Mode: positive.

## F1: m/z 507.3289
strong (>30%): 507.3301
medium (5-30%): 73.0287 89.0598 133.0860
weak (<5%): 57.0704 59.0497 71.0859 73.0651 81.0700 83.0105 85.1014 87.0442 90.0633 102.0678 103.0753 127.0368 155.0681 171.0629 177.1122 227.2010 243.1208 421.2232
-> Ion C27H48NaO7+, likely [M+Na]+ of C27H48O7; structure open. Estimated probability 0.97. Elutes at 6.9 min.
Annotated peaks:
m/z 57.0704 C4H9+
m/z 59.0497 C3H7O+
m/z 71.0859 C5H11+
m/z 73.0287 C3H5O2+
m/z 73.0651 C4H9O+
m/z 81.0700 C6H9+
m/z 83.0105 C2H4NaO2+
m/z 85.1014 C6H13+
m/z 87.0442 C4H7O2+
m/z 103.0753 C5H11O2+
m/z 127.0368 C4H8NaO3+
m/z 155.0681 C6H12NaO3+
m/z 171.0629 C6H12NaO4+
m/z 227.2010 C14H27O2+
m/z 243.1208 C10H20NaO5+
m/z 507.3301 precursor
Ranked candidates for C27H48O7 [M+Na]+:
CCCCCCC(C)(C)c1ccc(OCCOCCOCCOCCOCCOCCO)cc1: 35%
CCCCCCCCCc1ccc(OCCOCCOCCOCCOCCOCCO)cc1: 6%
none of these: 59%

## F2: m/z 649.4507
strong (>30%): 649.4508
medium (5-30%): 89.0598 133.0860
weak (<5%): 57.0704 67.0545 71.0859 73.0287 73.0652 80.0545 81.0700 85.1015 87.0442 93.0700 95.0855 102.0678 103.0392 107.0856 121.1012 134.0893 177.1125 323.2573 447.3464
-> Ion C32H66NaO11+, likely [M+Na]+ of C32H66O11; structure open. Class: Organooxygen compounds. This ion alone may not settle the call. Estimated probability 0.93. Elutes at 7.0 min.
Annotated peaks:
m/z 57.0704 C4H9+
m/z 67.0545 C5H7+
m/z 71.0859 C5H11+
m/z 73.0287 C3H5O2+
m/z 73.0652 C4H9O+
m/z 81.0700 C6H9+
m/z 85.1015 C6H13+
m/z 87.0442 C4H7O2+
m/z 89.0598 C4H9O2+
m/z 93.0700 C7H9+
m/z 95.0855 C7H11+
m/z 103.0392 C4H7O3+
m/z 107.0856 C8H11+
m/z 121.1012 C9H13+
m/z 649.4508 precursor

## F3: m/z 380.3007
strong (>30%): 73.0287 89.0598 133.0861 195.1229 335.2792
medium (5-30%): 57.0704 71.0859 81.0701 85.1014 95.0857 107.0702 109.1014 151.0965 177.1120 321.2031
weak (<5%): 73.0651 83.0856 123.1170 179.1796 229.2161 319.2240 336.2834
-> Ion C19H42NO6+, likely [M+NH4]+ of C19H38O6; structure open. Class: Carboxylic acids and derivatives. Estimated probability 0.97. Elutes at 7.1 min.
Annotated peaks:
m/z 57.0704 C4H9+
m/z 71.0859 C5H11+
m/z 73.0287 C3H5O2+
m/z 81.0701 C6H9+
m/z 85.1014 C6H13+
m/z 89.0598 C4H9O2+
m/z 95.0857 C7H11+
m/z 107.0702 C4H11O3+
m/z 109.1014 C8H13+
m/z 123.1170 C9H15+
m/z 151.0965 C6H15O4+
m/z 179.1796 C13H23+
m/z 195.1229 C8H19O5+
m/z 229.2161 C14H29O2+
m/z 335.2792 C18H39O5+ (loss of CH3NO)
Ranked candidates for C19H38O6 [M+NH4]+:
CCCCCCCCCCOCCOCCOCCOCCOC=O (in silico): 18%
none of these: 82%

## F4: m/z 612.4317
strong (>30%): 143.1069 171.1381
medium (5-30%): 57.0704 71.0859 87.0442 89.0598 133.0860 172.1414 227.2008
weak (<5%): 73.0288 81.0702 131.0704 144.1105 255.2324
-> Ion C30H62NO11+, likely [M+NH4]+ of C30H58O11; structure open. Class: Fatty Acyls. Estimated probability 0.99. Elutes at 7.2 min.
Annotated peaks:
m/z 57.0704 C4H9+
m/z 71.0859 C5H11+
m/z 73.0288 C3H5O2+
m/z 87.0442 C4H7O2+
m/z 89.0598 C4H9O2+
m/z 143.1069 C8H15O2+
m/z 171.1381 C10H19O2+
m/z 227.2008 C14H27O2+
Ranked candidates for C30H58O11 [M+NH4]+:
CCCCCC(=O)OCCOCCOCCOCCOCCOCCOCCOCCOC(=O)C(CC)CCCC: 23%
CCCCCCCC(=O)OCCOCCOCCOCCOCCOCCOCCOCCOC(=O)CCCCC: 20%
none of these: 57%

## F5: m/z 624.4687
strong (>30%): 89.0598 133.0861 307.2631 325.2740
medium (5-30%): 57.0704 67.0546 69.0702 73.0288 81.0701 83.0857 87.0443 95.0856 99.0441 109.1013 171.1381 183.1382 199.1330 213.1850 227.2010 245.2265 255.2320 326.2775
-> Ion C32H66NO10+, likely [M+NH4]+ of C32H62O10; structure open. Estimated probability 0.93. Elutes at 7.3 min.
Annotated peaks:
m/z 57.0704 C4H9+
m/z 67.0546 C5H7+
m/z 69.0702 C5H9+
m/z 73.0288 C3H5O2+
m/z 81.0701 C6H9+
m/z 83.0857 C6H11+
m/z 87.0443 C4H7O2+
m/z 89.0598 C4H9O2+
m/z 95.0856 C7H11+
m/z 99.0441 C5H7O2+
m/z 109.1013 C8H13+
m/z 171.1381 C10H19O2+
m/z 183.1382 C11H19O2+
m/z 199.1330 C11H19O3+
m/z 213.1850 C13H25O2+
m/z 227.2010 C14H27O2+
m/z 245.2265 C18H29+
m/z 255.2320 C16H31O2+
m/z 307.2631 C20H35O2+
m/z 325.2740 C20H37O3+
Ranked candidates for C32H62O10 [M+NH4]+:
CCCCCCC(O)CC=CCCCCCCCC(=O)OCCOCCOCCOCCOCCOCCOCCO (in silico): 10%
none of these: 90%

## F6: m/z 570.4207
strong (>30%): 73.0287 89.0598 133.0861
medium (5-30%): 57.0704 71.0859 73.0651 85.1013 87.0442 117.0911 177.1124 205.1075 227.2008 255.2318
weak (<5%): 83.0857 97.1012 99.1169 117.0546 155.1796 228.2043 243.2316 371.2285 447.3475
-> Ion C28H60NO10+, likely [M+NH4]+ of C28H56O10; structure open. Estimated probability 0.88. Elutes at 7.3 min.
Annotated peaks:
m/z 57.0704 C4H9+
m/z 71.0859 C5H11+
m/z 73.0287 C3H5O2+
m/z 73.0651 C4H9O+
m/z 85.1013 C6H13+
m/z 87.0442 C4H7O2+
m/z 89.0598 C4H9O2+
m/z 117.0911 C6H13O2+
m/z 155.1796 C11H23+
m/z 205.1075 C9H17O5+
m/z 227.2008 C14H27O2+
m/z 255.2318 C16H31O2+
m/z 371.2285 C16H35O9+
Ranked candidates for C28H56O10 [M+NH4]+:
CCCCCCCCCCCC(=O)OCCOCCOCCOCCOCCOCCOCCOCCO: 25%
none of these: 75%

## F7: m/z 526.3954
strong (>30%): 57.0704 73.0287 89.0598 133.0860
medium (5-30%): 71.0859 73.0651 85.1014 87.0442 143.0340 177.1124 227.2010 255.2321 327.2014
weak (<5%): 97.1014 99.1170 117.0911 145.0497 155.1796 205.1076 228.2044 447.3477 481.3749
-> Ion C26H56NO9+, likely [M+NH4]+ of C26H52O9; structure open. Class: Carboxylic acids and derivatives. Estimated probability 0.94. Elutes at 7.3 min.
Annotated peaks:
m/z 57.0704 C4H9+
m/z 71.0859 C5H11+
m/z 73.0287 C3H5O2+
m/z 73.0651 C4H9O+
m/z 85.1014 C6H13+
m/z 87.0442 C4H7O2+
m/z 89.0598 C4H9O2+
m/z 99.1170 C7H15+
m/z 117.0911 C6H13O2+
m/z 143.0340 C6H7O4+
m/z 145.0497 C6H9O4+
m/z 227.2010 C14H27O2+
m/z 255.2321 C16H31O2+
m/z 327.2014 C14H31O8+
Ranked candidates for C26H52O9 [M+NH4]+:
CCCCCCCCCCCOCCOCCOCCOCCOCCOCCOCCOC=O (in silico): 9%
CCCCCCCCCCCC(=O)OCCOCCOCCOCCOCCOCCOCCO: 6%
none of these: 85%

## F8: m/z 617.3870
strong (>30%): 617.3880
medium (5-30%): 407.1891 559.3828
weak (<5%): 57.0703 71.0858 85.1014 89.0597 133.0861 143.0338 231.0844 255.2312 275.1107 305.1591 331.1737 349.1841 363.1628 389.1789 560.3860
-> Ion C30H58NaO11+, likely [M+Na]+ of C30H58O11; structure open. Estimated probability 0.96. Elutes at 7.5 min.
Annotated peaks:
m/z 57.0703 C4H9+
m/z 71.0858 C5H11+
m/z 85.1014 C6H13+
m/z 89.0597 C4H9O2+
m/z 143.0338 C6H7O4+
m/z 231.0844 C8H16NaO6+
m/z 255.2312 C16H31O2+
m/z 275.1107 C10H20NaO7+
m/z 305.1591 C14H25O7+
m/z 331.1737 C14H28NaO7+
m/z 349.1841 C14H30NaO8+
m/z 363.1628 C14H28NaO9+
m/z 389.1789 C16H30NaO9+
m/z 407.1891 C16H32NaO10+
m/z 617.3880 precursor
Ranked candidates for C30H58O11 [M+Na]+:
CCCCCCCCCCCCCC(=O)OCCOCCOCCOCCOCCOCCOCCOCC(=O)O (in silico): 22%
none of these: 78%

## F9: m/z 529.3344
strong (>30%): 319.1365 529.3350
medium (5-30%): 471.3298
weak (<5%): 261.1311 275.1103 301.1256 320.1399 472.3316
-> Ion C26H50NaO9+, likely [M+Na]+ of C26H50O9; structure open. Estimated probability 0.99. Elutes at 7.5 min.
Annotated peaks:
m/z 261.1311 C10H22NaO6+
m/z 275.1103 C10H20NaO7+
m/z 319.1365 C12H24NaO8+
m/z 471.3298 C24H48NaO7+ (loss of C2H2O2)
m/z 529.3350 precursor
Ranked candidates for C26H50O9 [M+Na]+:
CCCCCCCCCCCCCC(=O)OCCOCCOCCOCCOCCOCC(=O)O (in silico): 21%
none of these: 79%

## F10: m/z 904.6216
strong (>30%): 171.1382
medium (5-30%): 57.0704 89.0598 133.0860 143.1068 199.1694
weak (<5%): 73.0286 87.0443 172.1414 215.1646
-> Ion C44H90NO17+, likely [M+NH4]+ of C44H86O17; structure open. Estimated probability 0.93. Elutes at 7.5 min.
Annotated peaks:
m/z 57.0704 C4H9+
m/z 87.0443 C4H7O2+
m/z 89.0598 C4H9O2+
m/z 143.1068 C8H15O2+
m/z 171.1382 C10H19O2+
m/z 199.1694 C12H23O2+

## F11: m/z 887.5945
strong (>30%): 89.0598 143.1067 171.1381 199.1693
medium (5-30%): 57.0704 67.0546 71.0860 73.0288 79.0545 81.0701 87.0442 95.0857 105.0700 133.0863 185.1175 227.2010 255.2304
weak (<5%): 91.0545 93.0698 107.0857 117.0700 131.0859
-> Composition C44H87O17+; not identified further. This ion alone may not settle the call. Estimated probability 0.91. Elutes at 7.5 min.
Annotated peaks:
m/z 57.0704 C4H9+
m/z 67.0546 C5H7+
m/z 71.0860 C5H11+
m/z 73.0288 C3H5O2+
m/z 79.0545 C6H7+
m/z 81.0701 C6H9+
m/z 87.0442 C4H7O2+
m/z 89.0598 C4H9O2+
m/z 91.0545 C7H7+
m/z 93.0698 C7H9+
m/z 95.0857 C7H11+
m/z 105.0700 C8H9+
m/z 107.0857 C8H11+
m/z 117.0700 C9H9+
m/z 131.0859 C10H11+
m/z 143.1067 C8H15O2+
m/z 171.1381 C10H19O2+
m/z 185.1175 C10H17O3+
m/z 199.1693 C12H23O2+
m/z 227.2010 C14H27O2+

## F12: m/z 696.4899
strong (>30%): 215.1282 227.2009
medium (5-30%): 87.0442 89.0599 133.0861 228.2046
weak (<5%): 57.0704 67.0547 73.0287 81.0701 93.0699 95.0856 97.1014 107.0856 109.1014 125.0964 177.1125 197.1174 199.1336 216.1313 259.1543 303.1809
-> Ion C35H70NO12+, likely [M+NH4]+ of C35H66O12; structure open. Estimated probability 0.93. Elutes at 7.6 min.
Annotated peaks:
m/z 87.0442 C4H7O2+
m/z 89.0599 C4H9O2+
m/z 215.1282 C11H19O4+
m/z 227.2009 C14H27O2+
Ranked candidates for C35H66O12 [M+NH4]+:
CCCCCCCCCCCC(=O)OCCOCCOCCOCCOCCOCCOCCOC(=O)CCCCCCCC(=O)O (in silico): 14%
C#CCOCCOCCOCCOCCOCCOCCOCCOCCOCCOCCOC(=O)CCCCCCCCCCC: 4%
none of these: 82%

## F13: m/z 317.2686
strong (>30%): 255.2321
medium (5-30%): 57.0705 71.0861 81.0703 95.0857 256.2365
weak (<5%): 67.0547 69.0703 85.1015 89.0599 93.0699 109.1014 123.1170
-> Ion C18H37O4+, likely [M+H]+ of C18H36O4; structure open. Estimated probability 1.00. Elutes at 7.6 min.
Annotated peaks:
m/z 57.0705 C4H9+
m/z 69.0703 C5H9+
m/z 71.0861 C5H11+
m/z 81.0703 C6H9+
m/z 85.1015 C6H13+
m/z 95.0857 C7H11+
m/z 109.1014 C8H13+
m/z 255.2321 C16H31O2+ (loss of C2H6O2)
Ranked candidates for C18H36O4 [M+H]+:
2-(2-hydroxyethoxy)ethyl tetradecanoate, CCCCCCCCCCCCCC(=O)OCCOCCO: 26%
none of these: 74%

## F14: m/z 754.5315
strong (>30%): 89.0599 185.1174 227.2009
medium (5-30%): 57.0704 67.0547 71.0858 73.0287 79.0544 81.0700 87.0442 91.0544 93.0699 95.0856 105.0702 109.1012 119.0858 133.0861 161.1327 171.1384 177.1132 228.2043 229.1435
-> Ion C38H76NO13+, likely [M+NH4]+ of C38H72O13; structure open. Estimated probability 0.91. Elutes at 7.8 min.
Annotated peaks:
m/z 57.0704 C4H9+
m/z 67.0547 C5H7+
m/z 71.0858 C5H11+
m/z 73.0287 C3H5O2+
m/z 79.0544 C6H7+
m/z 81.0700 C6H9+
m/z 87.0442 C4H7O2+
m/z 89.0599 C4H9O2+
m/z 91.0544 C7H7+
m/z 93.0699 C7H9+
m/z 95.0856 C7H11+
m/z 105.0702 C8H9+
m/z 109.1012 C8H13+
m/z 119.0858 C9H11+
m/z 161.1327 C12H17+
m/z 171.1384 C10H19O2+
m/z 185.1174 C10H17O3+
m/z 227.2009 C14H27O2+
m/z 229.1435 C12H21O4+
Ranked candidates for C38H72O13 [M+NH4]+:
CCCCCCCCCCCC(=O)OCCOCCOCCOCCOCCOCCOCCOCCOC(=O)CCCCCCCCC(=O)O (in silico): 18%
none of these: 82%

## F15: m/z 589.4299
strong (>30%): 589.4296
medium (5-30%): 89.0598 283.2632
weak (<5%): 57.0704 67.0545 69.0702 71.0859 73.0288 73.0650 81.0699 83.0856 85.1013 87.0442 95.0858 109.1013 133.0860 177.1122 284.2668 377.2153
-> Ion C30H62NaO9+, likely [M+Na]+ of C30H62O9; structure open. Class: Organooxygen compounds. This ion alone may not settle the call. Estimated probability 0.92. Elutes at 7.8 min.
Annotated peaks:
m/z 57.0704 C4H9+
m/z 71.0859 C5H11+
m/z 81.0699 C6H9+
m/z 83.0856 C6H11+
m/z 85.1013 C6H13+
m/z 89.0598 C4H9O2+
m/z 95.0858 C7H11+
m/z 283.2632 C18H35O2+
m/z 589.4296 precursor

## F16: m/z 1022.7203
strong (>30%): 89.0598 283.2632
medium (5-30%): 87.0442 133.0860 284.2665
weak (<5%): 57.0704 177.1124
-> Ion C50H104NO19+, likely [M+NH4]+ of C50H100O19; structure open. Estimated probability 0.90. Elutes at 7.9 min.
Annotated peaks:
m/z 87.0442 C4H7O2+
m/z 89.0598 C4H9O2+
m/z 283.2632 C18H35O2+
Ranked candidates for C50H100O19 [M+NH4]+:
CCCCCCCCCCCCCCCC(=O)OCCOCCOCCOCCOCCOCCOCCOCCOCCOCCOCCOCCOCCOCCOCCOCCOCCO (in silico): 18%
none of these: 82%

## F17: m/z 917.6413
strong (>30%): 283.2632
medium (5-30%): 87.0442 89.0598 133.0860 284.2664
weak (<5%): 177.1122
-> Composition C46H93O17+; not identified further. This ion alone may not settle the call. Estimated probability 0.95. Elutes at 8.0 min.
Annotated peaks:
m/z 87.0442 C4H7O2+
m/z 89.0598 C4H9O2+
m/z 283.2632 C18H35O2+

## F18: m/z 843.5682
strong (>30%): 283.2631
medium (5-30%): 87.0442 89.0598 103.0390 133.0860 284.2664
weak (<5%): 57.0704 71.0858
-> Composition C42H83O16+; not identified further. This ion alone may not settle the call. Estimated probability 0.90. Elutes at 8.0 min.
Annotated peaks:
m/z 87.0442 C4H7O2+
m/z 89.0598 C4H9O2+
m/z 103.0390 C4H7O3+
m/z 283.2631 C18H35O2+

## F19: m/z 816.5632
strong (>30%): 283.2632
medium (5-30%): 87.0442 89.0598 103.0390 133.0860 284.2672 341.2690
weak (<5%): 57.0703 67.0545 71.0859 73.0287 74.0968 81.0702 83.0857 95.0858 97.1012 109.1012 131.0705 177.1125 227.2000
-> Ion C40H82NO15+, likely [M+NH4]+ of C40H78O15; structure open. Estimated probability 0.97. Elutes at 8.1 min.
Annotated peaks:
m/z 57.0703 C4H9+
m/z 81.0702 C6H9+
m/z 87.0442 C4H7O2+
m/z 89.0598 C4H9O2+
m/z 103.0390 C4H7O3+
m/z 283.2632 C18H35O2+
m/z 341.2690 C20H37O4+
Ranked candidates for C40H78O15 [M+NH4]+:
CCCCCCCCCCCCCCCC(=O)OCCOCCOCCOCCOCCOCCOCCOCCOCCOCCOCCOCC(=O)O: 49%
none of these: 51%

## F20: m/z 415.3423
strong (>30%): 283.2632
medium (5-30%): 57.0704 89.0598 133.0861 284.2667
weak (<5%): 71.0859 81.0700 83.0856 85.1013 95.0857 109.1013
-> Best ion formula, uncertain: C24H47O5+. Class: Fatty Acyls. Estimated probability 0.81. Elutes at 8.1 min.
Annotated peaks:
m/z 57.0704 C4H9+
m/z 71.0859 C5H11+
m/z 283.2632 C18H35O2+

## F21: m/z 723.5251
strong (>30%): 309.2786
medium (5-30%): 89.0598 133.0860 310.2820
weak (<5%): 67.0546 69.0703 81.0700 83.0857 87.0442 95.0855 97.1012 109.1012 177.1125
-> Composition C38H75O12+; not identified further. Class: Fatty Acyls. Estimated probability 0.97. Elutes at 8.3 min.
Annotated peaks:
m/z 69.0703 C5H9+
m/z 81.0700 C6H9+
m/z 89.0598 C4H9O2+
m/z 309.2786 C20H37O2+

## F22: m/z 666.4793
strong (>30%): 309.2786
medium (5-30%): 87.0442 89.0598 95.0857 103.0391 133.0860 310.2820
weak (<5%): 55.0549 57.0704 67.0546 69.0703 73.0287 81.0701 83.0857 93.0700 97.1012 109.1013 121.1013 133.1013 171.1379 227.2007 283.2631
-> Ion C34H68NO11+, likely [M+NH4]+ of C34H64O11; structure open. Estimated probability 0.98. Elutes at 8.3 min.
Annotated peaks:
m/z 81.0701 C6H9+
m/z 83.0857 C6H11+
m/z 87.0442 C4H7O2+
m/z 89.0598 C4H9O2+
m/z 95.0857 C7H11+
m/z 103.0391 C4H7O3+
m/z 283.2631 C18H35O2+
m/z 309.2786 C20H37O2+
Ranked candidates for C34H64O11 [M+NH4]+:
CCCCCCCCC=CCCCCCCCC(=O)OCCOCCOCCOCCOCCOCCOCCOCC(=O)O (in silico): 10%
CCCCCCCCC=CCCCCCCCC(=O)OCCOCCOCC(OCCO)C1OCC(OCCO)C1OCCO: 5%
CCCCCCCCC=CCCCCCCCC(=O)OCCOCC(OCCO)C1OCC(OCCOCCO)C1OCCO: 5%
none of these: 80%

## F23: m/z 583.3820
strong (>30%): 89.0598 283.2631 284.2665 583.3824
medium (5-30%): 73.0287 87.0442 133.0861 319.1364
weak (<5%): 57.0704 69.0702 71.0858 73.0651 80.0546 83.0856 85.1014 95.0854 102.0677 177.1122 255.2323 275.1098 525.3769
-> Ion C30H56NaO9+, likely [M+Na]+ of C30H56O9; structure open. Estimated probability 0.94. Elutes at 8.3 min.
Annotated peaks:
m/z 57.0704 C4H9+
m/z 71.0858 C5H11+
m/z 73.0287 C3H5O2+
m/z 87.0442 C4H7O2+
m/z 89.0598 C4H9O2+
m/z 283.2631 C18H35O2+
m/z 319.1364 C12H24NaO8+
m/z 583.3824 precursor
Ranked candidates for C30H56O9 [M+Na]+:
CCCCCCCCC=CCCCCCCCC(=O)OCCOCCOCCOCCOCCOCC(=O)O (in silico): 21%
none of these: 79%

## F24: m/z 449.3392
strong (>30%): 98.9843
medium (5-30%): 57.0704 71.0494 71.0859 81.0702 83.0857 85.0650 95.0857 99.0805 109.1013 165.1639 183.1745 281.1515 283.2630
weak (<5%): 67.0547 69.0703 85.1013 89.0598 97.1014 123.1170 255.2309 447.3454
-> Composition C29H46NaO2+; not identified further. This ion alone may not settle the call. Estimated probability 0.90. Elutes at 8.4 min.
Annotated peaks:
m/z 57.0704 C4H9+
m/z 71.0494 C4H7O+
m/z 71.0859 C5H11+
m/z 81.0702 C6H9+
m/z 83.0857 C6H11+
m/z 85.0650 C5H9O+
m/z 95.0857 C7H11+
m/z 99.0805 C6H11O+
m/z 109.1013 C8H13+
m/z 165.1639 C12H21+
m/z 183.1745 C12H23O+
m/z 281.1515 C17H22NaO2+
m/z 283.2630 C18H35O2+

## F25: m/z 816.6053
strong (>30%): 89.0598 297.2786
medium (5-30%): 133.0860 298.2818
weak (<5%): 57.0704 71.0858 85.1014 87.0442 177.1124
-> Ion C41H86NO14+, likely [M+NH4]+ of C41H82O14; structure open. Estimated probability 0.91. Elutes at 8.4 min.
Annotated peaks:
m/z 87.0442 C4H7O2+
m/z 89.0598 C4H9O2+
m/z 297.2786 C19H37O2+
Ranked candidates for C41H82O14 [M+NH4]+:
CCCCCCCCCCCCCCCCC(=O)OCCOCCOCCOCCOCCOCCOCCOCCOCCOCCOCCOCCO (in silico): 19%
none of these: 81%

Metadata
Instrument: Q Exactive
Run type: blank
Method: C18 RP-UHPLC Q Exactive positive
Data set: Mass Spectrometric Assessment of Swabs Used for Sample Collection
